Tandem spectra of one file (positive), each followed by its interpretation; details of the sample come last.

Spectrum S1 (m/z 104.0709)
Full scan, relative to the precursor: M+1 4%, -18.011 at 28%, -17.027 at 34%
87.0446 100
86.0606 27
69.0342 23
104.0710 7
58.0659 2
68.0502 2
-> gamma-Aminobutyric acid, C4H9NO2, [M+H]+, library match (level 2). SMILES NCCCC(=O)O The spectrum does not separate it from 3-aminoisobutanoic acid (CC(CN)C(=O)O). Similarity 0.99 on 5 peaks. Retention time: 7.6 min. Energy setting: 35.
Peak assignments: 104.0710: C4H10NO2+ (precursor) | 87.0446: C4H7O2+ | 86.0606: C4H8NO+ | 69.0342: C4H5O+ | 68.0502: C4H6N+

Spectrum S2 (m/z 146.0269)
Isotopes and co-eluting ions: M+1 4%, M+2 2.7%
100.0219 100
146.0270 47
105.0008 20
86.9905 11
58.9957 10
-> Composition C5H8NO2S+; not identified further. May be an in-source fragment. Retention time: 8.3 min. Energy setting: 35.
Peak assignments: 146.0270: C5H8NO2S+ (precursor) | 105.0008: C3H5O2S+ | 100.0219: C4H6NS+ | 86.9905: C3H3OS+ | 58.9957: C2H3S+

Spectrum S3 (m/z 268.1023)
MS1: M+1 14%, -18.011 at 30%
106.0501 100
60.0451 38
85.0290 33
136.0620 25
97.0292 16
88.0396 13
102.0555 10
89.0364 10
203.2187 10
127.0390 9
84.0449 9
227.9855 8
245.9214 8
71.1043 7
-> Likely formula C9H17NO8 ([M+H]+, ion C9H18NO8+). Retention time: 8.8 min. Energy setting: 35.
Peak assignments: 127.0390: C6H7O3+ | 106.0501: C3H8NO3+ | 102.0555: C4H8NO2+ | 97.0292: C5H5O2+ | 88.0396: C3H6NO2+ | 85.0290: C4H5O2+ | 84.0449: C4H6NO+ | 60.0451: C2H6NO+
Chance of each structure for C9H17NO8 [M+H]+: O-(alpha-mannosyl)-serine, NC(COC1OC(CO)C(O)C(O)C1O)C(=O)O (0.14) | O=C(O)C(CO)NC1OC(CO)C(O)C(O)C1O (0.14) | not listed (0.72)

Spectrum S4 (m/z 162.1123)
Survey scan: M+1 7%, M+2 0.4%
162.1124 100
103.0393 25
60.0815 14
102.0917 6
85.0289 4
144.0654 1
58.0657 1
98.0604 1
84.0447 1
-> Composition C7H16NO3+; not identified further. Retention time: 6.7 min. Energy setting: 35.
Peak assignments: 162.1124: C7H16NO3+ (precursor) | 103.0393: C4H7O3+ | 102.0917: C5H12NO+ | 85.0289: C4H5O2+ | 60.0815: C3H10N+

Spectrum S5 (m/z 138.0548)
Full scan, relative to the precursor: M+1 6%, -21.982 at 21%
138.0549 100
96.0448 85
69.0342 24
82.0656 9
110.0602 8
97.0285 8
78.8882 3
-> Composition C7H8NO2+; not identified further. Retention time: 8.5 min. Energy setting: 35.
Peak assignments: 138.0549: C7H8NO2+ (precursor) | 110.0602: C6H8NO+ | 97.0285: C5H5O2+ | 96.0448: C5H6NO+ | 82.0656: C5H8N+ | 69.0342: C4H5O+

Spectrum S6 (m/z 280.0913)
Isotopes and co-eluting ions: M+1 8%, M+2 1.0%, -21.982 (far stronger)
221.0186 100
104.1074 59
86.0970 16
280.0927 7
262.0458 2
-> C8H20NO6P, seen as [M+Na]+; assigned to Glycero-3-phosphocholine, C[N+](C)(C)CCOP(=O)([O-])OCC(O)CO. Retention time: 6.9 min. Energy setting: 35.
Peak assignments: 280.0927: C8H20NNaO6P+ (precursor) | 221.0186: C5H11NaO6P+ (piece *CCOP(=O)([O-])OCC(O)CO) | 104.1074: C5H14NO+ choline | 86.0970: C5H12N+
Chance of each structure for C8H20NO6P [M+Na]+: Glycero-3-phosphocholine, C[N+](C)(C)CCOP(=O)([O-])OCC(O)CO (0.98) | not listed (0.02)

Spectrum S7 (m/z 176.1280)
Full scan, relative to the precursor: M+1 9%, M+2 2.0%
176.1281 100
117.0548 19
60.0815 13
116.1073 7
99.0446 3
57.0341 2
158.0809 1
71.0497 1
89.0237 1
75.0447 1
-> Composition C8H18NO3+; not identified further. Retention time: 6.6 min. Energy setting: 35.
Peak assignments: 176.1281: C8H18NO3+ (precursor) | 117.0548: C5H9O3+ | 116.1073: C6H14NO+ | 99.0446: C5H7O2+ | 71.0497: C4H7O+ | 60.0815: C3H10N+ | 57.0341: C3H5O+

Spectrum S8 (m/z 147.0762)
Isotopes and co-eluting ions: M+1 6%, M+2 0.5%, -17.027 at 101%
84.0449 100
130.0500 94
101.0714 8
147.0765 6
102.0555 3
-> C5H10N2O3, seen as [M+H]+; assigned to Glutamine, NC(=O)CCC(N)C(=O)O. Retention time: 7.6 min. Energy setting: 35.
Peak assignments: 147.0765: C5H11N2O3+ (precursor) | 130.0500: C5H8NO3+ | 101.0714: C4H9N2O+ | 84.0449: C4H6NO+
Chance of each structure for C5H10N2O3 [M+H]+: Glutamine, NC(=O)CCC(N)C(=O)O (0.91) | not listed (0.09)

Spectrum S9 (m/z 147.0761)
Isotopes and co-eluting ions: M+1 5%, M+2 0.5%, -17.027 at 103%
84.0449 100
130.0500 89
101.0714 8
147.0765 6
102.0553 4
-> C5H10N2O3, seen as [M+H]+; assigned to Glutamine, NC(=O)CCC(N)C(=O)O. Retention time: 7.2 min. Energy setting: 35.
Peak assignments: 147.0765: C5H11N2O3+ (precursor) | 130.0500: C5H8NO3+ | 101.0714: C4H9N2O+ | 84.0449: C4H6NO+
Chance of each structure for C5H10N2O3 [M+H]+: Glutamine, NC(=O)CCC(N)C(=O)O (0.91) | not listed (0.09)

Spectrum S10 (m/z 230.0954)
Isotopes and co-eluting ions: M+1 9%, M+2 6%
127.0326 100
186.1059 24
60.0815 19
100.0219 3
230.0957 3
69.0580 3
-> Putatively Ergothioneine (C9H16N3O2S, [M]+): C[N+](C)(C)C(Cc1c[nH]c(=S)[nH]1)C(=O)O. Retention time: 7.1 min. Energy setting: 35.
Peak assignments: 230.0957: C9H16N3O2S+ (precursor) | 186.1059: C8H16N3S+ | 127.0326: C5H7N2S+ | 100.0219: C4H6NS+ | 60.0815: C3H10N+ protonated trimethylamine

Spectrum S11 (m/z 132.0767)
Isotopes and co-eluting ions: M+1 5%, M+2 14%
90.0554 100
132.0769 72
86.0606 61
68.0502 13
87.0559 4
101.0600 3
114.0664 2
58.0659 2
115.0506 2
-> [M+H]+ of Creatine (C4H9N3O2); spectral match. CN(CC(=O)O)C(=N)N. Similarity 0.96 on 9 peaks. Retention time: 6.8 min. Energy setting: 35.
Peak assignments: 132.0769: C4H10N3O2+ (precursor) | 115.0506: C4H7N2O2+ | 114.0664: C4H8N3O+ | 90.0554: C3H8NO2+ | 87.0559: C3H7N2O+ | 58.0659: C3H8N+

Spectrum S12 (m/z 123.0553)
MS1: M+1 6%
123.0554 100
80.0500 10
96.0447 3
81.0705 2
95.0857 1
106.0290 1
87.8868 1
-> Composition C6H7N2O+; not identified further. Retention time: 8.4 min. Energy setting: 35.
Peak assignments: 123.0554: C6H7N2O+ (precursor) | 106.0290: C6H4NO+ | 96.0447: C5H6NO+ | 80.0500: C5H6N+

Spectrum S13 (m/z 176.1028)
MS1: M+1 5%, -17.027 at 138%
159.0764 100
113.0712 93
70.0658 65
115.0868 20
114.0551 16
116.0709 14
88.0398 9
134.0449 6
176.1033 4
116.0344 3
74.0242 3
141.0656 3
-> Putatively Citrulline (C6H13N3O3, [M+H]+): NC(=O)NCCCC(N)C(=O)O. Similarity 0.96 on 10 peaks. Retention time: 8.0 min. Energy setting: 35.
Peak assignments: 176.1033: C6H14N3O3+ (precursor) | 159.0764: C6H11N2O3+ | 141.0656: C6H9N2O2+ | 116.0709: C5H10NO2+ (piece *CCCC(N)C(=O)O) | 115.0868: C5H11N2O+ | 114.0551: C5H8NO2+ | 113.0712: C5H9N2O+ | 70.0658: C4H8N+

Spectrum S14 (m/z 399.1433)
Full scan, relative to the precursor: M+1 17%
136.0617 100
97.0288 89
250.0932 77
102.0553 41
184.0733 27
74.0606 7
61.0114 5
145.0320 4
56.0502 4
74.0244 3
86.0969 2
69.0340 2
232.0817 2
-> Level 2: S-adenosyl-L-methionine | C15H22N6O5S | [M+H]+ | C[S+](CCC(N)C(=O)[O-])CC1OC(n2cnc3c(N)ncnc32)C(O)C1O. Retention time: 8.0 min. Energy setting: 35.
Peak assignments: 250.0932: C10H12N5O3+ (piece *CC1OC(n2cnc3c(N)ncnc32)C(O)C1O) | 145.0320: C6H9O2S+ | 136.0617: C5H6N5+ protonated adenine | 102.0553: C4H8NO2+ | 97.0288: C5H5O2+ | 74.0606: C3H8NO+ | 74.0244: C2H4NO2+ | 69.0340: C4H5O+ | 61.0114: C2H5S+ | 56.0502: C3H6N+

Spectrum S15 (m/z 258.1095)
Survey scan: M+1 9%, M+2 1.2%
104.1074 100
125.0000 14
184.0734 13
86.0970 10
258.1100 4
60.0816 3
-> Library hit: Glycero-3-phosphocholine; C8H21NO6P; [M]+; C[N+](C)(C)CCOP(=O)(O)OCC(O)CO. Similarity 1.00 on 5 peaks. Retention time: 7.1 min. Energy setting: 35.
Peak assignments: 258.1100: C8H21NO6P+ (precursor) | 184.0734: C5H15NO4P+ | 125.0000: C2H6O4P+ | 104.1074: C5H14NO+ | 86.0970: C5H12N+ | 60.0816: C3H10N+

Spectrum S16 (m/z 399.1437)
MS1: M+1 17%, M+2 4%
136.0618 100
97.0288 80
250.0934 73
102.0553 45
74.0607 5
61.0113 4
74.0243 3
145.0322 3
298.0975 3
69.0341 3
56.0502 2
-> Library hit: S-adenosyl-L-methionine; C15H22N6O5S; [M+H]+; C[S+](CCC(N)C(=O)[O-])CC1OC(n2cnc3c(N)ncnc32)C(O)C1O. Retention time: 8.4 min. Energy setting: 35.
Peak assignments: 298.0975: C11H16N5O3S+ | 250.0934: C10H12N5O3+ (piece *CC1OC(n2cnc3c(N)ncnc32)C(O)C1O) | 145.0322: C6H9O2S+ | 136.0618: C5H6N5+ protonated adenine | 102.0553: C4H8NO2+ | 97.0288: C5H5O2+ | 74.0607: C3H8NO+ | 74.0243: C2H4NO2+ | 69.0341: C4H5O+ | 61.0113: C2H5S+ | 56.0502: C3H6N+

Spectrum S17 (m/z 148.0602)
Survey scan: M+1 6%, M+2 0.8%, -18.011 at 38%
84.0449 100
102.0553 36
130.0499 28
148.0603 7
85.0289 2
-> C5H9NO4, seen as [M+H]+; assigned to glutamic acid, NC(CCC(=O)O)C(=O)O. Likely class: Carboxylic acids and derivatives. Retention time: 7.8 min. Energy setting: 35.
Peak assignments: 148.0603: C5H10NO4+ (precursor) | 130.0499: C5H8NO3+ | 102.0553: C4H8NO2+ | 84.0449: C4H6NO+
Chance of each structure for C5H9NO4 [M+H]+: glutamic acid, NC(CCC(=O)O)C(=O)O (0.94) | not listed (0.06)

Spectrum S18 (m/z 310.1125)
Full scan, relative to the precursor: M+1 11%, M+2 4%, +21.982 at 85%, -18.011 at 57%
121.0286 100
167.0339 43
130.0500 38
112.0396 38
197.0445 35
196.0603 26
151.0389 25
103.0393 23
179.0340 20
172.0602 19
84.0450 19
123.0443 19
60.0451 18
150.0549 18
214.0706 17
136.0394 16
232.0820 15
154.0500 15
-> Likely formula C11H19NO9 ([M+H]+, ion C11H20NO9+). Retention time: 6.8 min. Energy setting: 35.
Peak assignments: 232.0820: C9H14NO6+ | 214.0706: C9H12NO5+ | 197.0445: C9H9O5+ | 196.0603: C9H10NO4+ | 179.0340: C9H7O4+ | 172.0602: C7H10NO4+ | 167.0339: C8H7O4+ | 154.0500: C7H8NO3+ | 151.0389: C8H7O3+ | 150.0549: C8H8NO2+ | 136.0394: C7H6NO2+ | 130.0500: C5H8NO3+ | 123.0443: C7H7O2+ | 121.0286: C7H5O2+ | 112.0396: C5H6NO2+ | 103.0393: C4H7O3+ | 84.0450: C4H6NO+ | 60.0451: C2H6NO+
Chance of each structure for C11H19NO9 [M+H]+: N-acetylneuraminate, CC(=O)NC1C(O)CC(O)(C(=O)O)OC1C(O)C(O)CO (0.30) | Aceneuramic acid, CC(=O)NC(C(O)CC(=O)C(=O)O)C(O)C(O)C(O)CO (0.10) | CC(=O)NC1C(O)CC(O)(C(=O)O)OC(C(O)CO)C1O (0.04) | CC(=O)NC1C(O)CC2(OC1C(O)C(O)CO)OC2(O)O (0.04) | CC(=O)NC(C(O)C(O)CO)C1OC(O)(C(=O)O)CC1O (0.04) | not listed (0.48)

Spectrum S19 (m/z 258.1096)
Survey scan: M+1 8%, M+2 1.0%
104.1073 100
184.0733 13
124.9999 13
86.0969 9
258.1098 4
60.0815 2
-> [M]+ of Glycero-3-phosphocholine (C8H21NO6P); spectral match. C[N+](C)(C)CCOP(=O)(O)OCC(O)CO. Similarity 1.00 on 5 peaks. Retention time: 6.7 min. Energy setting: 35.
Peak assignments: 258.1098: C8H21NO6P+ (precursor) | 184.0733: C5H15NO4P+ | 124.9999: C2H6O4P+ | 104.1073: C5H14NO+ | 86.0969: C5H12N+ | 60.0815: C3H10N+

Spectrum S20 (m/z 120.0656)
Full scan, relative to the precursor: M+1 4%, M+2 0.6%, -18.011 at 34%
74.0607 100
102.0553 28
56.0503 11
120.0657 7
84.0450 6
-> Likely formula C4H9NO3 ([M+H]+, ion C4H10NO3+). Likely class: Carboxylic acids and derivatives. Retention time: 6.8 min. Energy setting: 35.
Peak assignments: 120.0657: C4H10NO3+ (precursor) | 102.0553: C4H8NO2+ | 84.0450: C4H6NO+ | 74.0607: C3H8NO+ | 56.0503: C3H6N+
Chance of each structure for C4H9NO3 [M+H]+: threonine, CC(O)C(N)C(=O)O (0.16) | not listed (0.84)

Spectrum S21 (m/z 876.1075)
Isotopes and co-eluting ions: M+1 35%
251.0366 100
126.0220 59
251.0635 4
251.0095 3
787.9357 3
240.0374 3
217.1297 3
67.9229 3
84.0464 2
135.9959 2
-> Unknown. Retention time: 7.2 min. Energy setting: 35.

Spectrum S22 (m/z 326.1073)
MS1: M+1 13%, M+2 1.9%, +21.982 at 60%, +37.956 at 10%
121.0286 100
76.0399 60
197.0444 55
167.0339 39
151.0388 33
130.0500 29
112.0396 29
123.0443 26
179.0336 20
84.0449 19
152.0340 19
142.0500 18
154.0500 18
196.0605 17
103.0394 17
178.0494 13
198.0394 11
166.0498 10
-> C11H19NO10, seen as [M+H]+. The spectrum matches N-Glycolylneuraminic acid, O=C(CO)NC1C(O)CC(O)(C(=O)O)OC1C(O)C(O)CO (MSI level 2). Retention time: 7.6 min. Energy setting: 35.
Peak assignments: 198.0394: C8H8NO5+ | 197.0444: C9H9O5+ | 196.0605: C9H10NO4+ | 179.0336: C9H7O4+ | 178.0494: C9H8NO3+ | 167.0339: C8H7O4+ | 166.0498: C8H8NO3+ | 154.0500: C7H8NO3+ | 152.0340: C7H6NO3+ | 151.0388: C8H7O3+ | 142.0500: C6H8NO3+ | 130.0500: C5H8NO3+ | 123.0443: C7H7O2+ | 121.0286: C7H5O2+ | 112.0396: C5H6NO2+ | 103.0394: C4H7O3+ | 84.0449: C4H6NO+ | 76.0399: C2H6NO2+

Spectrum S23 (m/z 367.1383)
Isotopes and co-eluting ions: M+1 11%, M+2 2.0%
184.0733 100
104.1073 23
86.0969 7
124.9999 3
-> Composition C10H29N2O8P2+; not identified further. This ion alone may not settle the call. Retention time: 8.1 min. Energy setting: 35.
Peak assignments: 184.0733: C5H15NO4P+ | 104.1073: C5H14NO+ | 86.0969: C5H12N+

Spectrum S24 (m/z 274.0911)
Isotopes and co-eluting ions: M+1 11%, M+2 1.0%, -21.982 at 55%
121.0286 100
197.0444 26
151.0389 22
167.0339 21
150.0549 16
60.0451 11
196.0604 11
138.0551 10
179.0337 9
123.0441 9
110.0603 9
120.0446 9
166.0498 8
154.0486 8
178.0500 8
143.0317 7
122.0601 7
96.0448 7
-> Likely formula C11H19NO9 ([M+H-2H2O]+, ion C11H16NO7+). Retention time: 6.7 min. Energy setting: 35.
Peak assignments: 197.0444: C9H9O5+ | 196.0604: C9H10NO4+ | 179.0337: C9H7O4+ | 178.0500: C9H8NO3+ | 167.0339: C8H7O4+ | 166.0498: C8H8NO3+ | 151.0389: C8H7O3+ | 150.0549: C8H8NO2+ | 138.0551: C7H8NO2+ | 123.0441: C7H7O2+ | 122.0601: C7H8NO+ | 121.0286: C7H5O2+ | 120.0446: C7H6NO+ | 110.0603: C6H8NO+ | 96.0448: C5H6NO+ | 60.0451: C2H6NO+
Chance of each structure: N-acetylneuraminate, CC(=O)NC1C(O)CC(O)(C(=O)O)OC1C(O)C(O)CO as [M+H-2H2O]+ (0.30) | 5-N-Acetyl-2-deoxy-2,3-didehydro-neuraminic acid, CC(=O)NC1C(O)C=C(C(=O)O)OC1C(O)C(O)CO as [M+H-H2O]+ (0.21) | N-acetyl-2,7-anhydro-alpha-neuraminic acid, CC(=O)NC1C(O)CC2(C(=O)O)OC(C(O)CO)C1O2 as [M+H-H2O]+ (0.04) | CC(=O)NC1C2CC(O)(OC1C(O)C(O)CO)C(=O)O2 as [M+H-H2O]+ (0.04) | not listed (0.41)

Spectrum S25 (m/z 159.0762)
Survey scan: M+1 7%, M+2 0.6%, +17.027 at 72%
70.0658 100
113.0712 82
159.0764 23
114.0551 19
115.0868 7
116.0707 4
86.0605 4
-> Composition C6H11N2O3+; not identified further. Likely class: Carboxylic acids and derivatives. Retention time: 7.9 min. Energy setting: 35.
Peak assignments: 159.0764: C6H11N2O3+ (precursor) | 116.0707: C5H10NO2+ | 115.0868: C5H11N2O+ | 114.0551: C5H8NO2+ | 113.0712: C5H9N2O+ | 70.0658: C4H8N+

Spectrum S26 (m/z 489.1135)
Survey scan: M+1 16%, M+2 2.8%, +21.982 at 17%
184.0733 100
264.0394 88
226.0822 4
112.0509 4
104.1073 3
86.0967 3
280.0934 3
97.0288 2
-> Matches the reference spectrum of Citicoline. Formula C14H26N4O11P2, ion [M+H]+, structure C[N+](C)(C)CCOP(=O)([O-])OP(=O)(O)OCC1OC(n2ccc(N)nc2=O)C(O)C1O. Retention time: 8.3 min. Energy setting: 35.
Peak assignments: 226.0822: C9H12N3O4+ (piece *CC1OC(n2ccc(N)nc2=O)C(O)C1O) | 184.0733: C5H15NO4P+ phosphocholine head group | 112.0509: C4H6N3O+ (piece *n1ccc(N)nc1=O) | 104.1073: C5H14NO+ choline | 97.0288: C5H5O2+ | 86.0967: C5H12N+

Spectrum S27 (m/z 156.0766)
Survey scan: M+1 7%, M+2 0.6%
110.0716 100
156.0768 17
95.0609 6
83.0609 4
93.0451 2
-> C6H9N3O2, seen as [M+H]+; assigned to histidine, NC(Cc1c[nH]cn1)C(=O)O. Retention time: 6.9 min. Energy setting: 35.
Peak assignments: 156.0768: C6H10N3O2+ (precursor) | 110.0716: C5H8N3+ histidine immonium | 95.0609: C5H7N2+
Chance of each structure for C6H9N3O2 [M+H]+: histidine, NC(Cc1c[nH]cn1)C(=O)O (0.91) | not listed (0.09)

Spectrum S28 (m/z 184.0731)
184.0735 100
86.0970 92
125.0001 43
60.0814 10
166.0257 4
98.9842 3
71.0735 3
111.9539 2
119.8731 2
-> Composition C5H15NO4P+; not identified further. Retention time: 6.9 min. Energy setting: 35.
Peak assignments: 184.0735: C5H15NO4P+ (precursor) | 125.0001: C2H6O4P+ | 86.0970: C5H12N+ | 60.0814: C3H10N+

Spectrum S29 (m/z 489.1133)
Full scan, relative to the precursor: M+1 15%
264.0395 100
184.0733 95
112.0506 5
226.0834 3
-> Composition C14H27N4O11P2+; not identified further. Likely class: Pyrimidine nucleotides. Retention time: 8.7 min. Energy setting: 35.
Peak assignments: 184.0733: C5H15NO4P+ | 112.0506: C4H6N3O+

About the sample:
Species: Mus musculus
Instrument: Thermo Q Exactive Orbitrap
Study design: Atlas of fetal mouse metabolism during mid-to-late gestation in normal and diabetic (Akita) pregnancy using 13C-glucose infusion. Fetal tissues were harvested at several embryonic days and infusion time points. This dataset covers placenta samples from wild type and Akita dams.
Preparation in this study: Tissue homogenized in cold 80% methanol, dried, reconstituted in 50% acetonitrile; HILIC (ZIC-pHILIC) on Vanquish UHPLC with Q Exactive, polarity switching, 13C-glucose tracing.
Material: placenta
Genotype: wild type
Method: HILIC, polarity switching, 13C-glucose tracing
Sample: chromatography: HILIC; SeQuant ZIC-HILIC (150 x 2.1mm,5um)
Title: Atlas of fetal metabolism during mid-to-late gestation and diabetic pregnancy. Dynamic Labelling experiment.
